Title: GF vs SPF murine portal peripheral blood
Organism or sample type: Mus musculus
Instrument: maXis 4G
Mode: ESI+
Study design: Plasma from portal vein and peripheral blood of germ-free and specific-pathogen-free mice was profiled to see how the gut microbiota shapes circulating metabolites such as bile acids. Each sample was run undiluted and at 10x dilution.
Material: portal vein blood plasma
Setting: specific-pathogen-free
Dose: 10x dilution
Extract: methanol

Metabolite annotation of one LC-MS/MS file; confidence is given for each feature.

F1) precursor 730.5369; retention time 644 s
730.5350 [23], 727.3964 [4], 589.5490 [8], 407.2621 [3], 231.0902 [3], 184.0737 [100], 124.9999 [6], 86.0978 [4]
[M+H]+ of PC 32:2, C40H76NO8P (rule-based lipid annotation).
Fragment ions: 86.0978: C5H12N+ | 124.9999: C2H6O4P+ | 184.0737: C5H15NO4P+ | 730.5350: C40H77NO8P+ (precursor)

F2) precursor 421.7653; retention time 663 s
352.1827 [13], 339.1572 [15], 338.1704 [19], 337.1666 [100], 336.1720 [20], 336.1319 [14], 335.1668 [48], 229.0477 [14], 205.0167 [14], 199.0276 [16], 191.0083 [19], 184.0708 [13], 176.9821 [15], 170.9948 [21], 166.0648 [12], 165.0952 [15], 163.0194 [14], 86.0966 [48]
No confident match or formula.

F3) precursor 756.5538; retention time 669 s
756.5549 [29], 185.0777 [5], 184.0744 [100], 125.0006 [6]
Likely formula C42H78NO8P ([M+H]+, ion C42H79NO8P+). Likely class: Glycerophospholipids. (p = 0.98).
Fragment ions: 125.0006: C2H6O4P+ | 184.0744: C5H15NO4P+ | 756.5549: C42H79NO8P+ (precursor)

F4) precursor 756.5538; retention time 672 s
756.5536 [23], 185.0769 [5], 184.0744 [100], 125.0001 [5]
Level 3: PC 34:3 | C42H78NO8P | [M+H]+. Only the total of carbons and double bonds is known.
Fragment ions: 125.0001: C2H6O4P+ | 184.0744: C5H15NO4P+ | 756.5536: C42H79NO8P+ (precursor)

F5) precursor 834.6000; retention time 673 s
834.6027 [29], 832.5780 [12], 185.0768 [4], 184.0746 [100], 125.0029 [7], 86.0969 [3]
PC 40:6, C48H84NO8P, [M+H]+; phosphatidylcholine by its class-specific fragments.
Fragment ions: 184.0746: C5H15NO4P+ | 834.6027: C48H85NO8P+ (precursor)

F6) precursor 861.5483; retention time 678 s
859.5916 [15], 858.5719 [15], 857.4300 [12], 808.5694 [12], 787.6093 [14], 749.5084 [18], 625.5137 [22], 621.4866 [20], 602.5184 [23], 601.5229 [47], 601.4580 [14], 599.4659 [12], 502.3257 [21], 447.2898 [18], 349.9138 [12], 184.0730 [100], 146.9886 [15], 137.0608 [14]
Not annotated.

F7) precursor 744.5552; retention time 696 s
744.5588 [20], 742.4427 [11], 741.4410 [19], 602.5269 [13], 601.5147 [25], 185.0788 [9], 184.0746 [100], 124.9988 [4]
Composition C41H79NO8P+; not identified further. Likely class: Glycerophospholipids. (p = 0.99).
Fragment ions: 184.0746: C5H15NO4P+ | 602.5269: C35H73NO4P+ loss of C6H6O4 | 744.5588: C41H79NO8P+ (precursor)

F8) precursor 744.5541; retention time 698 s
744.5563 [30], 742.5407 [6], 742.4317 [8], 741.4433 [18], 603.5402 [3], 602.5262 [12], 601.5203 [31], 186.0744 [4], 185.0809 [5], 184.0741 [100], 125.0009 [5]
Composition C41H79NO8P+; not identified further. Likely class: Glycerophospholipids. (p = 0.99).
Fragment ions: 125.0009: C2H6O4P+ | 184.0741: C5H15NO4P+ | 185.0809: C9H13O4+ | 601.5203: C39H69O4+ loss of C2H10NO4P | 744.5563: C41H79NO8P+ (precursor)

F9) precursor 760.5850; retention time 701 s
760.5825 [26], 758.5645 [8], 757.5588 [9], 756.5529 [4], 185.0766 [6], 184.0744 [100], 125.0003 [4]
PC 34:1, C42H82NO8P, [M+H]+; phosphatidylcholine by its class-specific fragments. Only the total of carbons and double bonds is known.
Fragment ions: 184.0744: C5H15NO4P+ | 760.5825: C42H83NO8P+ (precursor)

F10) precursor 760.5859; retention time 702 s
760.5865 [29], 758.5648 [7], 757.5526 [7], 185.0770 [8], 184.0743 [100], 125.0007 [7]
[M+H]+ of PC 34:1, C42H82NO8P (rule-based lipid annotation). Sum composition; the individual chains are not resolved.
Fragment ions: 125.0007: C2H6O4P+ | 184.0743: C5H15NO4P+ | 760.5865: C42H83NO8P+ (precursor)

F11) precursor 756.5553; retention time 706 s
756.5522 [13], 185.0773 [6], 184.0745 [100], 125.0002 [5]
phosphatidylcholine; PC 34:3; C42H78NO8P; [M+H]+.
Fragment ions: 125.0002: C2H6O4P+ | 184.0745: C5H15NO4P+ | 756.5522: C42H79NO8P+ (precursor)

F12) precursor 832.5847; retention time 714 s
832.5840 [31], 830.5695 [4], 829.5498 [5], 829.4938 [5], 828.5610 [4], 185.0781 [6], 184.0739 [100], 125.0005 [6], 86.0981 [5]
Likely formula C48H82NO8P ([M+H]+, ion C48H83NO8P+). Likely class: Glycerophospholipids. (p = 0.98).
Fragment ions: 125.0005: C2H6O4P+ | 184.0739: C5H15NO4P+ | 832.5840: C48H83NO8P+ (precursor)

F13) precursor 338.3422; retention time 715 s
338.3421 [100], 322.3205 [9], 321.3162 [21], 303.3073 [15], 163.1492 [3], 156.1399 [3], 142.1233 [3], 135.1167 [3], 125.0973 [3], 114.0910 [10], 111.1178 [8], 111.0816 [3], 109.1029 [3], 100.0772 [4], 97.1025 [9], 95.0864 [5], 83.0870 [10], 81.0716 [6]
Likely formula C22H43NO ([M+H]+, ion C22H44NO+). Likely class: Fatty Acyls. (p = 0.96).
Fragment ions: 83.0870: C6H11+ | 95.0864: C7H11+ | 97.1025: C7H13+ | 111.0816: C7H11O+ | 111.1178: C8H15+ | 114.0910: C6H12NO+ | 125.0973: C8H13O+ | 135.1167: C10H15+ | 142.1233: C8H16NO+ loss of C14H28 | 156.1399: C9H18NO+ loss of C13H26 | 163.1492: C12H19+ loss of C10H25NO | 303.3073: C22H39+ loss of H2O + NH3 | 321.3162: C22H41O+ loss of NH3 | 338.3421: C22H44NO+ (precursor)

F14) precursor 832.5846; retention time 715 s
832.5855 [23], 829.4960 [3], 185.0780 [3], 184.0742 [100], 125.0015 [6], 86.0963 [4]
[M+H]+ of PC 40:7, C48H82NO8P (rule-based lipid annotation).
Fragment ions: 125.0015: C2H6O4P+ | 184.0742: C5H15NO4P+ | 832.5855: C48H83NO8P+ (precursor)

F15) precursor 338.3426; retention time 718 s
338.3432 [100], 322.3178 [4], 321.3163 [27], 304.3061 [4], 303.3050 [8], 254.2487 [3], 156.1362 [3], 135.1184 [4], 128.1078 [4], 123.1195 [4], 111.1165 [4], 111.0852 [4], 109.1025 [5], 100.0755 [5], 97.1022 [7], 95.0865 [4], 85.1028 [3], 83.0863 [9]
Likely formula C22H43NO ([M+H]+, ion C22H44NO+). (p = 0.97).
Fragment ions: 83.0863: C6H11+ | 95.0865: C7H11+ | 97.1022: C7H13+ | 100.0755: C5H10NO+ | 109.1025: C8H13+ | 111.1165: C8H15+ | 128.1078: C7H14NO+ | 135.1184: C10H15+ | 254.2487: C16H32NO+ loss of C6H12 | 303.3050: C22H39+ loss of H2O + NH3 | 321.3163: C22H41O+ loss of NH3 | 338.3432: C22H44NO+ (precursor)

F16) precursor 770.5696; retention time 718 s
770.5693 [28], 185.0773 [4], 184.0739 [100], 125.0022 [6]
Composition C43H81NO8P+; not identified further. Likely class: Glycerophospholipids. (p = 1.00).
Fragment ions: 184.0739: C5H15NO4P+ | 770.5693: C43H81NO8P+ (precursor)

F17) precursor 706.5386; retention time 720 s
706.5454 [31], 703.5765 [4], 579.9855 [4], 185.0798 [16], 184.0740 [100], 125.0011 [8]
PC 30:0, C38H76NO8P, [M+H]+; phosphatidylcholine by its class-specific fragments. Only the total of carbons and double bonds is known.
Fragment ions: 125.0011: C2H6O4P+ | 184.0740: C5H15NO4P+ | 706.5454: C38H77NO8P+ (precursor)

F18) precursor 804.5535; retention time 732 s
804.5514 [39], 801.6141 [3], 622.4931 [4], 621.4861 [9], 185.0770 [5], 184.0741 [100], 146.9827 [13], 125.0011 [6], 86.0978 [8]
[M+H]+ of PC 38:7, C46H78NO8P. (p = 0.94).
Fragment ions: 86.0978: C5H12N+ | 125.0011: C2H6O4P+ | 184.0741: C5H15NO4P+ | 804.5514: C46H79NO8P+ (precursor)

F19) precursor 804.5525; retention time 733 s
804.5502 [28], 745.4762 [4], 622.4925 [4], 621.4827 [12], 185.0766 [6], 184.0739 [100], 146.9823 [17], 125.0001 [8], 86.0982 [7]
[M+H]+ of PC 38:7, C46H78NO8P. (p = 0.94).
Fragment ions: 125.0001: C2H6O4P+ | 184.0739: C5H15NO4P+ | 804.5502: C46H79NO8P+ (precursor)

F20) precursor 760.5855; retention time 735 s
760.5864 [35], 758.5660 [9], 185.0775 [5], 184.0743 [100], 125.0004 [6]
Lipid: PC 34:1 (C42H82NO8P, [M+H]+).
Fragment ions: 125.0004: C2H6O4P+ | 184.0743: C5H15NO4P+ | 760.5864: C42H83NO8P+ (precursor)

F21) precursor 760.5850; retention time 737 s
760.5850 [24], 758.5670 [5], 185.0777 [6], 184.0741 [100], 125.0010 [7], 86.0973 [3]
Level 3: PC 34:1 | C42H82NO8P | [M+H]+.
Fragment ions: 125.0010: C2H6O4P+ | 184.0741: C5H15NO4P+ | 760.5850: C42H83NO8P+ (precursor)

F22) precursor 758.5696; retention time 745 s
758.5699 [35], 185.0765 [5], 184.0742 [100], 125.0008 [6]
[M+H]+ of PC 34:2, C42H80NO8P (rule-based lipid annotation). Only the total of carbons and double bonds is known.
Fragment ions: 125.0008: C2H6O4P+ | 184.0742: C5H15NO4P+ | 758.5699: C42H81NO8P+ (precursor)

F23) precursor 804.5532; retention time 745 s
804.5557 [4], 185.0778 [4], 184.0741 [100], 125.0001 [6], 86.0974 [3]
Fragments are those of a phosphatidylcholine. Mass fits PC 38:7, C46H78NO8P, as [M+H]+.
Fragment ions: 125.0001: C2H6O4P+ | 184.0741: C5H15NO4P+ | 804.5557: C46H79NO8P+ (precursor)

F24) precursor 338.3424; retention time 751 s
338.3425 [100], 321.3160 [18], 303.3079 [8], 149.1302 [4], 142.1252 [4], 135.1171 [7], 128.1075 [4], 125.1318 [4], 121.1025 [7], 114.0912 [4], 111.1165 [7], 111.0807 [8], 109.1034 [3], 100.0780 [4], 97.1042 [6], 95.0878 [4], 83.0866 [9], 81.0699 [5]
Likely formula C22H43NO ([M+H]+, ion C22H44NO+). Likely class: Fatty Acyls. (p = 0.96).
Fragment ions: 81.0699: C6H9+ | 83.0866: C6H11+ | 111.0807: C7H11O+ | 111.1165: C8H15+ | 114.0912: C6H12NO+ | 121.1025: C9H13+ | 128.1075: C7H14NO+ | 135.1171: C10H15+ | 303.3079: C22H39+ loss of H2O + NH3 | 321.3160: C22H41O+ loss of NH3 | 338.3425: C22H44NO+ (precursor)

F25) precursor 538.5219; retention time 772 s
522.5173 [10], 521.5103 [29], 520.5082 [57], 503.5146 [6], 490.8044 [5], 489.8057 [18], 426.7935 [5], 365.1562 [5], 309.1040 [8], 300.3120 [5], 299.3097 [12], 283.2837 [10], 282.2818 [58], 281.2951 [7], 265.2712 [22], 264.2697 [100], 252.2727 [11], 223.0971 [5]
Lipid: Cer 18:1;O2/16:0 (C34H67NO3, [M+H]+). Double-bond positions are not determined.
Fragment ions: 264.2697: C18H34N+ | 282.2818: C18H36NO+

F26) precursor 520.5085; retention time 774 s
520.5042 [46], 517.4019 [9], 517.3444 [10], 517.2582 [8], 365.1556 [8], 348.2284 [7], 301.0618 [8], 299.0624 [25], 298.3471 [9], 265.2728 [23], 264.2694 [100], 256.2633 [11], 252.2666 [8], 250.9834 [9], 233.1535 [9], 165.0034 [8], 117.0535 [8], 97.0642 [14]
Composition C34H66NO2+; not identified further. (p = 0.99).
Fragment ions: 256.2633: C16H34NO+ | 264.2694: C18H34N+ | 298.3471: C20H44N+

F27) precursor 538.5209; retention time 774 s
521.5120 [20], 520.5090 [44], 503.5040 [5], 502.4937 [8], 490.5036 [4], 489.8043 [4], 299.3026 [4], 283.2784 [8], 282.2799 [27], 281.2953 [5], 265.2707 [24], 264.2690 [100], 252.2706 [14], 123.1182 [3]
Head-group and chain ions give ceramide: Cer 18:1;O2/16:0, C34H67NO3, [M+H]+.
Fragment ions: 252.2706: C17H34N+ | 264.2690: C18H34N+ | 282.2799: C18H36NO+ | 490.5036: C33H64NO+ loss of CH4O2 | 520.5090: C34H66NO2+ loss of H2O

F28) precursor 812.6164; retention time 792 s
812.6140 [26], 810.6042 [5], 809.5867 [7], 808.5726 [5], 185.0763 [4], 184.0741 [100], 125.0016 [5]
Lipid: PC 38:3 (C46H86NO8P, [M+H]+).
Fragment ions: 184.0741: C5H15NO4P+ | 812.6140: C46H87NO8P+ (precursor)

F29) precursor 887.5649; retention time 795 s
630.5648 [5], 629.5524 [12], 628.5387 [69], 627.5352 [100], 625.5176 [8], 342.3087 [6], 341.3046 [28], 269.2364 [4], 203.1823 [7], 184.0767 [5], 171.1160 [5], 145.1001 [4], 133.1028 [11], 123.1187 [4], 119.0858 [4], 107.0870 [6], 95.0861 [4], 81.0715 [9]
Likely formula C47H83O13P ([M+H]+, ion C47H84O13P+). Likely class: Glycerophospholipids. (p = 0.95).
Fragment ions: 95.0861: C7H11+ | 107.0870: C8H11+ | 133.1028: C10H13+ | 627.5352: C41H71O4+ | 629.5524: C41H73O4+
